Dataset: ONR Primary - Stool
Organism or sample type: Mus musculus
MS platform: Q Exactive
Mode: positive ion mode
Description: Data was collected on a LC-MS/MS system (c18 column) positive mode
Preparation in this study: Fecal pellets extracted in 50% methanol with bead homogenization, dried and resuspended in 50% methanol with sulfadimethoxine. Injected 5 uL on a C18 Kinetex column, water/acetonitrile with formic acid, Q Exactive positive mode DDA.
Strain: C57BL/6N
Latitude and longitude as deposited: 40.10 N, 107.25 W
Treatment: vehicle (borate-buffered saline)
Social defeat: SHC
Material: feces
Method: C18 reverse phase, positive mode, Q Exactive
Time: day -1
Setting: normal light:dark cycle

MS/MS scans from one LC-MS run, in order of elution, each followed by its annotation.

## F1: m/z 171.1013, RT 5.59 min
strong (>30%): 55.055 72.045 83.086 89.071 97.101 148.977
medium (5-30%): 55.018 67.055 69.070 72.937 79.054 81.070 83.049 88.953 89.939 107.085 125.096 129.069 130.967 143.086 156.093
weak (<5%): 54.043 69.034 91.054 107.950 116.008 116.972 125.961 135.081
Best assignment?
Composition C9H15O3+; not identified further.
Peaks: 55.018 C3H3O+; 55.055 C4H7+; 67.055 C5H7+; 69.034 C4H5O+; 69.070 C5H9+; 79.054 C6H7+ (C3H8O3 lost); 81.070 C6H9+ (C3H6O3 lost); 83.049 C5H7O+ (C4H8O2 lost); 83.086 C6H11+ (C3H4O3 lost); 97.101 C7H13+ (C2H2O3 lost); 107.085 C8H11+ (CH2O2 + H2O lost); 125.096 C8H13O+ (CH2O2 lost); 135.081 C9H11O+ (2 H2O lost)

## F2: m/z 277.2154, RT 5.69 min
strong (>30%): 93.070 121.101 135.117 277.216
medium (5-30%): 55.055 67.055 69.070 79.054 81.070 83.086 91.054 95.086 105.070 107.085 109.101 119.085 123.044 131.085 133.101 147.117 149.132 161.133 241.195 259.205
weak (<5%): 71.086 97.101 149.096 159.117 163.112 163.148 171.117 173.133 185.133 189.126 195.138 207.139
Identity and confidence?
C18H30O3, seen as [M+H-H2O]+: FA 18:3;O.
Peaks: 55.055 C4H7+; 67.055 C5H7+; 69.070 C5H9+; 79.054 C6H7+; 81.070 C6H9+; 83.086 C6H11+; 91.054 C7H7+; 93.070 C7H9+; 95.086 C7H11+; 97.101 C7H13+; 105.070 C8H9+; 107.085 C8H11+; 109.101 C8H13+; 119.085 C9H11+; 121.101 C9H13+; 131.085 C10H11+; 133.101 C10H13+; 135.117 C10H15+; 147.117 C11H15+; 149.132 C11H17+; 159.117 C12H15+; 161.133 C12H17+; 163.148 C12H19+; 241.195 C18H25+ (2 H2O lost); 259.205 C18H27O+ (H2O lost); 277.216 C18H29O2+ precursor

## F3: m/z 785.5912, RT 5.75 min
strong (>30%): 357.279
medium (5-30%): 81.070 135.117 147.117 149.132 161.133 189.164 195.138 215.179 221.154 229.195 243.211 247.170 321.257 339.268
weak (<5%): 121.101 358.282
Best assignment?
Composition C48H81O8+; not identified further.
Structure candidates for C24H40O4 [2M+H]+, most likely first: Deoxycholic acid, CC(CCC(=O)O)C1CCC2C3CCC4CC(O)CCC4(C)C3CC(O)C12C: 0.30; ChenoDeoxyCholic acid, CC(CCC(=O)O)C1CCC2C3C(O)CC4CC(O)CCC4(C)C3CCC12C: 0.14; Hyodeoxycholic acid, CC(CCC(=O)O)C1CCC2C3CC(O)C4CC(O)CCC4(C)C3CCC12C: 0.07; 1beta,3alpha-Dihydroxy-5beta-cholan-24-oic Acid, CC(CCC(=O)O)C1CCC2C3CCC4CC(O)CC(O)C4(C)C3CCC12C: 0.04; CC(CCC(=O)O)C1CCC2C3CCC4CC(O)CCC4(C)C3C(O)CC12C: 0.04; other: 0.41
Peaks: 81.070 C6H9+; 135.117 C10H15+; 147.117 C11H15+; 149.132 C11H17+; 161.133 C12H17+; 189.164 C14H21+; 195.138 C12H19O2+; 215.179 C16H23+; 221.154 C14H21O2+; 229.195 C17H25+; 243.211 C18H27+; 247.170 C16H23O2+; 321.257 C24H33+; 339.268 C24H35O+; 357.279 C24H37O2+

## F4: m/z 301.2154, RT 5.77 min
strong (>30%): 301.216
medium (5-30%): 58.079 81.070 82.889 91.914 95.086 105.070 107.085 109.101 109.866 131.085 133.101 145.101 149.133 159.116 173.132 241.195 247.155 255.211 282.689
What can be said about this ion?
Composition C20H29O2+; not identified further.
Peaks: 81.070 C6H9+; 95.086 C7H11+; 105.070 C8H9+; 107.085 C8H11+; 109.101 C8H13+; 131.085 C10H11+; 133.101 C10H13+; 145.101 C11H13+; 149.133 C11H17+; 159.116 C12H15+; 173.132 C13H17+; 241.195 C18H25+ (C2H4O2 lost); 255.211 C19H27+ (CH2O2 lost); 301.216 C20H29O2+ precursor

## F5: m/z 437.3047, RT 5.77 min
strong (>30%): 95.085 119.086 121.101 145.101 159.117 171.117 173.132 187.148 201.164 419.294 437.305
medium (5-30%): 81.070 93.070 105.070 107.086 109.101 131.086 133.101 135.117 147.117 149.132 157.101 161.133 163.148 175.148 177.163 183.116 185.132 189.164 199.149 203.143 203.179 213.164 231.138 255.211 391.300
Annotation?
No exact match. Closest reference: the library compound, C=C(C)C1CCC2(C(=O)O)CCC3(C)C(CCC4C5(C)CCC(=O)C(C)(C)C5C(O)CC43C)C12 ([M+H-H2O]+ 453.3363), shifted by -16.0313 (-CH4). Ion formula C29H41O3+. The scaffold is a hypothesis.
Peaks: 81.070 C6H9+; 93.070 C7H9+; 105.070 C8H9+; 107.086 C8H11+; 109.101 C8H13+; 119.086 C9H11+; 121.101 C9H13+; 131.086 C10H11+; 133.101 C10H13+; 135.117 C10H15+; 145.101 C11H13+; 147.117 C11H15+; 149.132 C11H17+; 157.101 C12H13+; 159.117 C12H15+; 161.133 C12H17+; 163.148 C12H19+; 171.117 C13H15+; 173.132 C13H17+; 175.148 C13H19+; 177.163 C13H21+; 185.132 C14H17+; 187.148 C14H19+; 189.164 C14H21+; 199.149 C15H19+; 201.164 C15H21+; 203.143 C14H19O+; 203.179 C15H23+; 213.164 C16H21+; 391.300 C28H39O+ (CH2O2 lost); 437.305 C29H41O3+ precursor

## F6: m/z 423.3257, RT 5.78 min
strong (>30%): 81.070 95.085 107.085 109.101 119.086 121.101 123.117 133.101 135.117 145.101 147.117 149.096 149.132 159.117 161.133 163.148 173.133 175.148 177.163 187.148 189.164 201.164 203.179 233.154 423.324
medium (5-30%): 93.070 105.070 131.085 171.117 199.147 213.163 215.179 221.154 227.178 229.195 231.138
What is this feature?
Composition C29H43O2+; not identified further.
Peaks: 81.070 C6H9+; 93.070 C7H9+; 95.085 C7H11+; 105.070 C8H9+; 107.085 C8H11+; 109.101 C8H13+; 119.086 C9H11+; 121.101 C9H13+; 123.117 C9H15+; 131.085 C10H11+; 133.101 C10H13+; 135.117 C10H15+; 145.101 C11H13+; 147.117 C11H15+; 149.096 C10H13O+; 149.132 C11H17+; 159.117 C12H15+; 161.133 C12H17+; 163.148 C12H19+; 171.117 C13H15+; 173.133 C13H17+; 175.148 C13H19+; 177.163 C13H21+; 187.148 C14H19+; 189.164 C14H21+; 199.147 C15H19+; 201.164 C15H21+; 203.179 C15H23+; 213.163 C16H21+; 215.179 C16H23+; 221.154 C14H21O2+; 229.195 C17H25+; 231.138 C15H19O2+; 233.154 C15H21O2+; 423.324 C29H43O2+ precursor

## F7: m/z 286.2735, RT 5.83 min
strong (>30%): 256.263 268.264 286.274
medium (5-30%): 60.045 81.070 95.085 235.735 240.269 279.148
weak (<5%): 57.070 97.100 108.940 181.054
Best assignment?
C17H36NO2+; most likely C17H35NO2 as [M+H]+. No structure assigned.
Structure candidates for C17H35NO2 [M+H]+, most likely first: 3-dehydro-15-methylhexadecasphinganine, CC(C)CCCCCCCCCCCC(=O)C(N)CO: 0.14; 2-amino-1-hydroxyheptadecan-3-one, CCCCCCCCCCCCCCC(=O)C(N)CO: 0.04; other: 0.82
Peaks: 57.070 C4H9+; 60.045 C2H6NO+; 81.070 C6H9+; 95.085 C7H11+; 97.100 C7H13+; 240.269 C16H34N+ (CH2O2 lost); 256.263 C16H34NO+ (CH2O lost); 268.264 C17H34NO+ (H2O lost); 286.274 C17H36NO2+ precursor

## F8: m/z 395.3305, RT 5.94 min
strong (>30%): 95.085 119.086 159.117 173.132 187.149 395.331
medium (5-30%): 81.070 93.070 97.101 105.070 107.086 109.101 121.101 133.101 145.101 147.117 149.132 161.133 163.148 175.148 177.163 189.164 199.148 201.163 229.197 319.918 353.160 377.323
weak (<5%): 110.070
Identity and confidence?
Composition C28H43O+; not identified further.
Peaks: 81.070 C6H9+; 93.070 C7H9+; 95.085 C7H11+; 97.101 C7H13+; 105.070 C8H9+; 107.086 C8H11+; 109.101 C8H13+; 119.086 C9H11+; 121.101 C9H13+; 133.101 C10H13+; 145.101 C11H13+; 147.117 C11H15+; 149.132 C11H17+; 159.117 C12H15+; 161.133 C12H17+; 163.148 C12H19+; 173.132 C13H17+; 175.148 C13H19+; 177.163 C13H21+; 187.149 C14H19+; 189.164 C14H21+; 199.148 C15H19+; 395.331 C28H43O+ precursor

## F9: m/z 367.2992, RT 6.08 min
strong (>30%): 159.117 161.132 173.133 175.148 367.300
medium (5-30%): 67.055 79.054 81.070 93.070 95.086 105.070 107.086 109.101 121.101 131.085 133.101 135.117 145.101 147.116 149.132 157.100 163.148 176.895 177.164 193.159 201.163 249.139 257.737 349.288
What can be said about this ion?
Composition C26H39O+; not identified further.
Peaks: 67.055 C5H7+; 79.054 C6H7+; 81.070 C6H9+; 93.070 C7H9+; 95.086 C7H11+; 105.070 C8H9+; 107.086 C8H11+; 109.101 C8H13+; 121.101 C9H13+; 131.085 C10H11+; 133.101 C10H13+; 135.117 C10H15+; 145.101 C11H13+; 147.116 C11H15+; 149.132 C11H17+; 157.100 C12H13+; 159.117 C12H15+; 161.132 C12H17+; 163.148 C12H19+; 173.133 C13H17+; 175.148 C13H19+; 177.164 C13H21+; 193.159 C13H21O+; 349.288 C26H37+ (H2O lost); 367.300 C26H39O+ precursor

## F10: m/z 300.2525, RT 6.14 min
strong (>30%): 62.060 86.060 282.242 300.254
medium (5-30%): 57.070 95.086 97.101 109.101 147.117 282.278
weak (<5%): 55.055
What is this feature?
C17H34NO3+; most likely C17H33NO3 as [M+H]+. No structure assigned.
Structure candidates for C17H33NO3 [M+H]+, most likely first: CCCCCCCCCCCCC(=O)CC(=O)NCCO (in silico): 0.06; 2-[methyl(tetradecanoyl)amino]acetic acid, CCCCCCCCCCCCCC(=O)N(C)CC(=O)O: 0.03; CCCCC(=O)CCCCCCCCCC(=O)NCCO (in silico): 0.03; other: 0.88
Peaks: 57.070 C4H9+; 62.060 C2H8NO+; 86.060 C4H8NO+; 95.086 C7H11+; 97.101 C7H13+; 109.101 C8H13+; 147.117 C11H15+; 282.242 C17H32NO2+ (H2O lost); 300.254 C17H34NO3+ precursor

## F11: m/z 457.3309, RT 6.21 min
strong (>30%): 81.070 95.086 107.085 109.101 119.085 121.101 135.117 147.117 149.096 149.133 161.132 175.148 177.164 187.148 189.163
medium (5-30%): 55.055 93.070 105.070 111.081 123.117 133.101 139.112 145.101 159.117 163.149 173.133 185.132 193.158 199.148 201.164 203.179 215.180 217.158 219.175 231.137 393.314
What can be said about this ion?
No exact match. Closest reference: Betulonic acid, C=C(C)C1CCC2(C(=O)O)CCC3(C)C(CCC4C5(C)CCC(=O)C(C)(C)C5CCC43C)C12 ([M+H]+ 455.3520), shifted by +1.9793 (+O -CH2). So [M+H]+ of C29H44O4. Treat the relationship as a lead only.
Peaks: 81.070 C6H9+; 93.070 C7H9+; 95.086 C7H11+; 105.070 C8H9+; 107.085 C8H11+; 109.101 C8H13+; 111.081 C7H11O+; 119.085 C9H11+; 121.101 C9H13+; 123.117 C9H15+; 133.101 C10H13+; 135.117 C10H15+; 139.112 C9H15O+; 145.101 C11H13+; 147.117 C11H15+; 149.096 C10H13O+; 149.133 C11H17+; 159.117 C12H15+; 161.132 C12H17+; 163.149 C12H19+; 173.133 C13H17+; 175.148 C13H19+; 177.164 C13H21+; 185.132 C14H17+; 187.148 C14H19+; 189.163 C14H21+; 193.158 C13H21O+; 201.164 C15H21+; 203.179 C15H23+; 215.180 C16H23+; 217.158 C15H21O+; 393.314 C28H41O+ (CH2O2 + H2O lost)

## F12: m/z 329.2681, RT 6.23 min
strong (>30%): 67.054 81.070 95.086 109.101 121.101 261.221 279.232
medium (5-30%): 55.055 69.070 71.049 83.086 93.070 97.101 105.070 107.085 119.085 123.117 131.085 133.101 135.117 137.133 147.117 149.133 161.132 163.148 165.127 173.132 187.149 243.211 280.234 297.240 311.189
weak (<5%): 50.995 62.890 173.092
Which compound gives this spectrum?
Level 3: related to the [M+H]+ ion of 8-hydroxy-8-(3-octyloxiran-2-yl)octanoic acid, CCCCCCCCC1OC1C(O)CCCCCCC(=O)O, with +CH2 (+14.0157 Da). So [M+H]+ of C19H36O4. The link is tentative.
Peaks: 81.070 C6H9+; 83.086 C6H11+; 93.070 C7H9+; 95.086 C7H11+; 97.101 C7H13+; 105.070 C8H9+; 107.085 C8H11+; 109.101 C8H13+; 119.085 C9H11+; 121.101 C9H13+; 123.117 C9H15+; 131.085 C10H11+; 133.101 C10H13+; 135.117 C10H15+; 137.133 C10H17+; 147.117 C11H15+; 149.133 C11H17+; 161.132 C12H17+; 163.148 C12H19+; 173.132 C13H17+; 243.211 C18H27+ (CH10O4 lost); 261.221 C18H29O+ (CH8O3 lost); 279.232 C18H31O2+ (CH6O2 lost)

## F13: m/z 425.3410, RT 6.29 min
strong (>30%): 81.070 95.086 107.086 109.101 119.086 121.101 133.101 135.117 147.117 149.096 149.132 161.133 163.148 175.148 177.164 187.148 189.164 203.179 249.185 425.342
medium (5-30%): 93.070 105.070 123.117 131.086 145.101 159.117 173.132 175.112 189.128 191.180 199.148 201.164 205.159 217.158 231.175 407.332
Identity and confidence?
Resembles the [M+H]+ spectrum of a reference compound (CC(=CCCC(C)C1CCC2(C)C3=CCC4C(C)(C)C(=O)CCC4(C)C3CCC12C)C(=O)O, m/z 455.3520); the precursor differs by -CH2O. Formula C29H44O2, [M+H]+. The scaffold is a hypothesis.
Peaks: 81.070 C6H9+; 93.070 C7H9+; 95.086 C7H11+; 105.070 C8H9+; 107.086 C8H11+; 109.101 C8H13+; 119.086 C9H11+; 121.101 C9H13+; 123.117 C9H15+; 131.086 C10H11+; 133.101 C10H13+; 135.117 C10H15+; 145.101 C11H13+; 147.117 C11H15+; 149.096 C10H13O+; 149.132 C11H17+; 159.117 C12H15+; 161.133 C12H17+; 163.148 C12H19+; 173.132 C13H17+; 175.148 C13H19+; 177.164 C13H21+; 187.148 C14H19+; 189.164 C14H21+; 199.148 C15H19+; 201.164 C15H21+; 203.179 C15H23+; 205.159 C14H21O+; 217.158 C15H21O+; 249.185 C16H25O2+; 407.332 C29H43O+ (H2O lost); 425.342 C29H45O2+ precursor

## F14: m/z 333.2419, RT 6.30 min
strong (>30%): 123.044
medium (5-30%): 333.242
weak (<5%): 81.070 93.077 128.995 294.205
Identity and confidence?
Composition C21H33O3+; not identified further.
Structure candidates for C21H32O3 [M+H]+, most likely first: CC1(C)CCCC2(C)C1CCC(C)(O)C2Cc1ccc(O)c(O)c1: 0.16; CC1(C)CCCC2(C)C1CCC(C)(O)C2Cc1cc(O)ccc1O: 0.11; 14-(2,5-dihydroxyphenyl)-2-methyltetradec-1-en-3-one, C=C(C)C(=O)CCCCCCCCCCCc1cc(O)ccc1O: 0.03; other: 0.70
Peaks: 123.044 C7H7O2+; 333.242 C21H33O3+ precursor

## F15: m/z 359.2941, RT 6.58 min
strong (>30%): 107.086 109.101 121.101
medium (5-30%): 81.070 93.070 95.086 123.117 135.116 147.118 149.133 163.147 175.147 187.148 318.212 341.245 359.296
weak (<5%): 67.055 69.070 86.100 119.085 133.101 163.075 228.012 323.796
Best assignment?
Composition C24H39O2+; not identified further. Likely class: Steroids and steroid derivatives.
Peaks: 67.055 C5H7+; 69.070 C5H9+; 81.070 C6H9+; 93.070 C7H9+; 95.086 C7H11+; 107.086 C8H11+; 109.101 C8H13+; 119.085 C9H11+; 121.101 C9H13+; 123.117 C9H15+; 133.101 C10H13+; 135.116 C10H15+; 147.118 C11H15+; 149.133 C11H17+; 163.075 C10H11O2+; 163.147 C12H19+; 187.148 C14H19+; 359.296 C24H39O2+ precursor

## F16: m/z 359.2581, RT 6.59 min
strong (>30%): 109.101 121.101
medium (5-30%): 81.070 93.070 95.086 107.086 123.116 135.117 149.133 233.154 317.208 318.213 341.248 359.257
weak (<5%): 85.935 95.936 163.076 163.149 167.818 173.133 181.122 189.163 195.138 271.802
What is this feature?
Composition C23H35O3+; not identified further.
Peaks: 81.070 C6H9+; 93.070 C7H9+; 95.086 C7H11+; 107.086 C8H11+; 109.101 C8H13+; 121.101 C9H13+; 123.116 C9H15+; 135.117 C10H15+; 149.133 C11H17+; 163.076 C10H11O2+; 163.149 C12H19+; 173.133 C13H17+; 189.163 C14H21+; 195.138 C12H19O2+; 233.154 C15H21O2+; 341.248 C23H33O2+ (H2O lost); 359.257 C23H35O3+ precursor

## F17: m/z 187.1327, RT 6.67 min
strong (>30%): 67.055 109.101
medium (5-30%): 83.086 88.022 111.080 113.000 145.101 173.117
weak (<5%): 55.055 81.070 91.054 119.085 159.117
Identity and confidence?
C10H19O3+; most likely C10H18O3 as [M+H]+. No structure assigned.
Structure candidates for C10H18O3 [M+H]+, most likely first: Methyl 9-oxononanoate, COC(=O)CCCCCCCC=O: 0.33; other: 0.67
Peaks: 67.055 C5H7+; 81.070 C6H9+; 83.086 C6H11+; 109.101 C8H13+ (C2H6O3 lost); 111.080 C7H11O+ (C3H8O2 lost); 119.085 C9H11+ (CH8O3 lost); 173.117 C9H17O3+ (CH2 lost)

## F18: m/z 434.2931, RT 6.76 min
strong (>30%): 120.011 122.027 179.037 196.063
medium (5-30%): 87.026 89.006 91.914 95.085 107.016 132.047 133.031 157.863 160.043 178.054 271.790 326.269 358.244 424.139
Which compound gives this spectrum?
C22H44NO5S+; most likely C22H43NO5S as [M+H]+. No structure assigned.
Structure candidates for C22H43NO5S [M+H]+, most likely first: CCCCCCCCCCCCCCCC(=O)NC(CSCC(O)CO)C(=O)O: 0.50; CCCCCCCCCCCCCCCC(=O)NC(CSC(CO)CO)C(=O)O: 0.09; other: 0.41
Peaks: 87.026 C4H7S+; 89.006 C3H5OS+; 95.085 C7H11+; 107.016 C3H7O2S+; 120.011 C3H6NO2S+; 122.027 C3H8NO2S+; 132.047 C5H10NOS+; 133.031 C5H9O2S+; 160.043 C6H10NO2S+; 178.054 C6H12NO3S+; 179.037 C6H11O4S+; 326.269 C19H36NO3+
